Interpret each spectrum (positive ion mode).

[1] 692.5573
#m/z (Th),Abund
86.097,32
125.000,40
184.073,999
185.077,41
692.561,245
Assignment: [M+H]+ of PC O-30:0, C38H78NO7P. (p = 0.97). Retention 17.8 min.
Annotated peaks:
  m/z 692.561 precursor
  m/z 184.073 C5H15NO4P+
  m/z 125.000 C2H6O4P+

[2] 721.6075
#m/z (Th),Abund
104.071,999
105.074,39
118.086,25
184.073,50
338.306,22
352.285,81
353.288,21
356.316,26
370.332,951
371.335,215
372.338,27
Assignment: No confident match or formula. Retention 16.6 min.

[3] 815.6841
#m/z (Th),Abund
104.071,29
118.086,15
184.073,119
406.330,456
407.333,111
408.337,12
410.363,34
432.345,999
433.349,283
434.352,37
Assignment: No confident match or formula. Retention 17.3 min.

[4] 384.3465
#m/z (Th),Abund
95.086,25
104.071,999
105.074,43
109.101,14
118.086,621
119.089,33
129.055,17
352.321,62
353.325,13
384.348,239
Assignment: Ion formula C23H46NO3+; adduct and structure open. (p = 1.00). Retention 17.0 min.
Annotated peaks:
  m/z 384.348 precursor
  m/z 352.321 C22H42NO2+ (loss of CH4O)
  m/z 118.086 C5H12NO2+
  m/z 104.071 C4H10NO2+

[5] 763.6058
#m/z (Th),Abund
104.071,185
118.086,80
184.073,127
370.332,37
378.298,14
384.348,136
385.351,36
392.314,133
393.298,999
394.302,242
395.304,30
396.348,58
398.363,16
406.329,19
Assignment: Ion formula C44H84NaO8+; adduct and structure open. (p = 0.99). Retention 17.0 min.
Annotated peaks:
  m/z 184.073 C9H12O4+•

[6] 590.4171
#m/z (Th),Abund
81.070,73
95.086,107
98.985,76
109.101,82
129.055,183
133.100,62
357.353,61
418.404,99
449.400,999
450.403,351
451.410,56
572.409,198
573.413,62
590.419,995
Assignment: C31H61NO7P+; most likely C31H60NO7P as [M+H]+. No structure assigned. (p = 0.94). Retention 16.4 min.
Annotated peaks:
  m/z 590.419 precursor
  m/z 572.409 C31H59NO6P+ (loss of H2O)
  m/z 449.400 C29H53O3+
  m/z 418.404 C28H52NO+
  m/z 133.100 C10H13+
  m/z 129.055 C6H9O3+
  m/z 109.101 C8H13+
  m/z 98.985 H4O4P+
  m/z 95.086 C7H11+
  m/z 81.070 C6H9+

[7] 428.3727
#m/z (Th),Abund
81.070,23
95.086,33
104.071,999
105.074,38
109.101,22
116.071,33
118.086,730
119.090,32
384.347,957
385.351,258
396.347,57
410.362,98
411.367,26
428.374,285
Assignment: Ion formula C25H50NO4+; adduct and structure open. (p = 1.00). Retention 17.0 min.
Annotated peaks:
  m/z 428.374 precursor
  m/z 410.362 C25H48NO3+ (loss of H2O)
  m/z 396.347 C24H46NO3+ (loss of CH4O)
  m/z 384.347 C23H46NO3+ (loss of C2H4O)
  m/z 118.086 C5H12NO2+
  m/z 104.071 C4H10NO2+

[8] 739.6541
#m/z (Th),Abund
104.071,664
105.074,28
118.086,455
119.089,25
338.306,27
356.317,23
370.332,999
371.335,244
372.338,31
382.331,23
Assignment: Ion formula C44H87N2O6+; adduct and structure open. (p = 0.97). Retention 16.4 min.
Annotated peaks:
  m/z 370.332 C22H44NO3+
  m/z 118.086 C5H12NO2+
  m/z 104.071 C4H10NO2+

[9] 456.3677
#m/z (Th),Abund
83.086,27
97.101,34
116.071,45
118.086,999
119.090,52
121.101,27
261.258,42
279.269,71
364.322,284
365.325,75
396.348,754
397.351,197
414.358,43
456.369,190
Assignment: Ion formula C26H50NO5+; adduct and structure open. Class: Carboxylic acids and derivatives. (p = 0.94). Retention 16.9 min.
Annotated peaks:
  m/z 456.369 precursor
  m/z 414.358 C24H48NO4+ (loss of C2H2O)
  m/z 396.348 C24H46NO3+ (loss of C2H4O2)
  m/z 364.322 C23H42NO2+ (loss of C3H8O3)
  m/z 279.269 C19H35O+
  m/z 261.258 C19H33+
  m/z 118.086 C5H12NO2+
  m/z 116.071 C5H10NO2+

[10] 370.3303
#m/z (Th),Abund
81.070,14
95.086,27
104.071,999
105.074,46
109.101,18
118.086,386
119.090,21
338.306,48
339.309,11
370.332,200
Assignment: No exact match. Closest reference: FA 18:1 amide of valine ([M+H]+ 382.3316), shifted by -12.0000 (-C). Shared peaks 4, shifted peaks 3. Formula C22H43NO3, [M+H]+. The scaffold is a hypothesis. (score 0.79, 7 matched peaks). Retention 16.4 min.
Annotated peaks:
  m/z 370.332 precursor
  m/z 118.086 C5H12NO2+
  m/z 109.101 C8H13+
  m/z 104.071 C4H10NO2+
  m/z 95.086 C7H11+
  m/z 81.070 C6H9+

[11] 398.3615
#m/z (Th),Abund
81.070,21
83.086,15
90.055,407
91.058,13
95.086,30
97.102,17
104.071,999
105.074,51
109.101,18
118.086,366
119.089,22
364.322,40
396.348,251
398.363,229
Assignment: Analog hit: FA 20:1 amide of valine | [M+H]+ | delta -12.0000 | -C. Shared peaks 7, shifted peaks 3. So [M+H]+ of C24H47NO3. The formula is firmer than the structure. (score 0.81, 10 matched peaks). Retention 17.0 min.
Annotated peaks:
  m/z 398.363 precursor
  m/z 118.086 C5H12NO2+
  m/z 109.101 C8H13+
  m/z 104.071 C4H10NO2+
  m/z 97.102 C7H13+
  m/z 95.086 C7H11+
  m/z 83.086 C6H11+
  m/z 81.070 C6H9+

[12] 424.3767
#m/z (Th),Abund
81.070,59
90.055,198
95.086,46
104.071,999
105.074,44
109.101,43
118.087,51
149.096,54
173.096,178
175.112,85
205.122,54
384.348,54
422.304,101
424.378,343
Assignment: C26H50NO3+; most likely C26H49NO3 as [M+H]+. No structure assigned. (p = 0.95). Retention 17.2 min.
Annotated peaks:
  m/z 424.378 precursor
  m/z 205.122 C13H17O2+
  m/z 175.112 C12H15O+
  m/z 173.096 C12H13O+
  m/z 149.096 C10H13O+
  m/z 118.087 C5H12NO2+
  m/z 109.101 C8H13+
  m/z 104.071 C4H10NO2+
  m/z 95.086 C7H11+
  m/z 90.055 C3H8NO2+
  m/z 81.070 C6H9+

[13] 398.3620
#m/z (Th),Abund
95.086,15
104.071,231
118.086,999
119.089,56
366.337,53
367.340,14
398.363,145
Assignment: Ion formula C24H48NO3+; adduct and structure open. (p = 1.00). Retention 17.5 min.
Annotated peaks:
  m/z 398.363 precursor
  m/z 366.337 C23H44NO2+ (loss of CH4O)
  m/z 118.086 C5H12NO2+
  m/z 104.071 C4H10NO2+

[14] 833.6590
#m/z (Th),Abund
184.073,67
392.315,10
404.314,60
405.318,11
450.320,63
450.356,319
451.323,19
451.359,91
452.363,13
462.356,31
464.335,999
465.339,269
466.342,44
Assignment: Unknown. Retention 16.4 min.

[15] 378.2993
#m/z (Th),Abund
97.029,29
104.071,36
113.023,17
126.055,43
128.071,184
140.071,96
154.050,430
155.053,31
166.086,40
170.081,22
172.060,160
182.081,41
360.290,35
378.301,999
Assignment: Ion formula C23H40NO3+; adduct and structure open. (p = 0.99). Retention 16.8 min.
Annotated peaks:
  m/z 378.301 precursor
  m/z 360.290 C23H38NO2+ (loss of H2O)
  m/z 182.081 C9H12NO3+
  m/z 170.081 C8H12NO3+
  m/z 166.086 C9H12NO2+
  m/z 154.050 C7H8NO3+
  m/z 140.071 C7H10NO2+
  m/z 128.071 C6H10NO2+
  m/z 126.055 C6H8NO2+
  m/z 113.023 C5H5O3+
  m/z 104.071 C4H10NO2+
  m/z 97.029 C5H5O2+

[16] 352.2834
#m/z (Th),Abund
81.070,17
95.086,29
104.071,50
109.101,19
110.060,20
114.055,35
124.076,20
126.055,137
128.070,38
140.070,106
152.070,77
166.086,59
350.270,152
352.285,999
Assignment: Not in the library, but it fragments like a known compound (CCCCCCCCCCCCCCCC(=O)c1c(O)c(C)n(C)c1O) offset by -14.0157 = -CH2. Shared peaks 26, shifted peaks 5. So [M+H]+ of C21H37NO3. Reads as one CH2 fewer (demethylated form or lower homolog). The scaffold is a hypothesis. Retention 16.4 min.
Annotated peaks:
  m/z 352.285 precursor
  m/z 166.086 C9H12NO2+
  m/z 152.070 C8H10NO2+
  m/z 140.070 C7H10NO2+
  m/z 128.070 C6H10NO2+
  m/z 126.055 C6H8NO2+
  m/z 124.076 C7H10NO+
  m/z 114.055 C5H8NO2+
  m/z 110.060 C6H8NO+
  m/z 109.101 C8H13+
  m/z 95.086 C7H11+
  m/z 81.070 C6H9+

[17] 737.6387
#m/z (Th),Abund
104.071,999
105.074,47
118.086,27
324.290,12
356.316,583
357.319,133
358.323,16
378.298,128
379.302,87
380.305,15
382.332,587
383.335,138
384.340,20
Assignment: Unassigned. Retention 16.1 min.

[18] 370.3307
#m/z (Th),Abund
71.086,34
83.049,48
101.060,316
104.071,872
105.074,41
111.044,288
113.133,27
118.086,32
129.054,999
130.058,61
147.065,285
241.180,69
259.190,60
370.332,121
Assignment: Ion formula C22H44NO3+; adduct and structure open. (p = 1.00). Retention 16.9 min.
Annotated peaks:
  m/z 370.332 precursor
  m/z 241.180 C14H25O3+
  m/z 129.054 C6H9O3+
  m/z 111.044 C6H7O2+
  m/z 104.071 C4H10NO2+
  m/z 101.060 C5H9O2+
  m/z 83.049 C5H7O+

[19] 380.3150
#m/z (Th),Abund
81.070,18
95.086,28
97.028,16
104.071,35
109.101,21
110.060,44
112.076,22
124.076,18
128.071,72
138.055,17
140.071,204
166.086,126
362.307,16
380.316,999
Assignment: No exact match. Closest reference: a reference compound, CCCCCCCCCCCCCCCC(=O)c1c(O)c(C)n(C)c1O ([M+H]+ 366.3003), shifted by +14.0157 (+CH2). 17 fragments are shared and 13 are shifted. Ion C23H42NO3+, neutral C23H41NO3. Probably one more CH2 (methylated form or homolog); the site is not known. The scaffold is a hypothesis. Retention 17.6 min.
Annotated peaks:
  m/z 380.316 precursor
  m/z 166.086 C9H12NO2+
  m/z 140.071 C7H10NO2+
  m/z 138.055 C7H8NO2+
  m/z 128.071 C6H10NO2+
  m/z 124.076 C7H10NO+
  m/z 112.076 C6H10NO+
  m/z 110.060 C6H8NO+
  m/z 109.101 C8H13+
  m/z 97.028 C5H5O2+
  m/z 95.086 C7H11+
  m/z 81.070 C6H9+

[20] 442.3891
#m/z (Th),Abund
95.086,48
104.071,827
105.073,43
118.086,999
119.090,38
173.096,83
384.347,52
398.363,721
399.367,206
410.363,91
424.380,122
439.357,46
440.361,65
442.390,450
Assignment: Best ion formula, uncertain: C26H52NO4+. (p = 0.86). Retention 17.4 min.
Annotated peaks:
  m/z 442.390 precursor
  m/z 410.363 C25H48NO3+ (loss of CH4O)
  m/z 398.363 C24H48NO3+ (loss of C2H4O)
  m/z 384.347 C23H46NO3+ (loss of C3H6O)
  m/z 173.096 C12H13O+
  m/z 118.086 C5H12NO2+
  m/z 104.071 C4H10NO2+
  m/z 95.086 C7H11+

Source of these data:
Organism: Melophlus (sponge)
Preparation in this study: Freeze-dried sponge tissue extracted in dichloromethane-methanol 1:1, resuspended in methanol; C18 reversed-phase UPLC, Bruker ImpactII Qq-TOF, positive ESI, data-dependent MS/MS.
This injection: setting: Guam; material: frozen sponge tissue; extract: dichloromethane-methanol (1:1); method: C18 reversed phase, positive ESI, Bruker ImpactII Qq-TOF
Study: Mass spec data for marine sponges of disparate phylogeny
Keywords: Marine sponge, Natural products
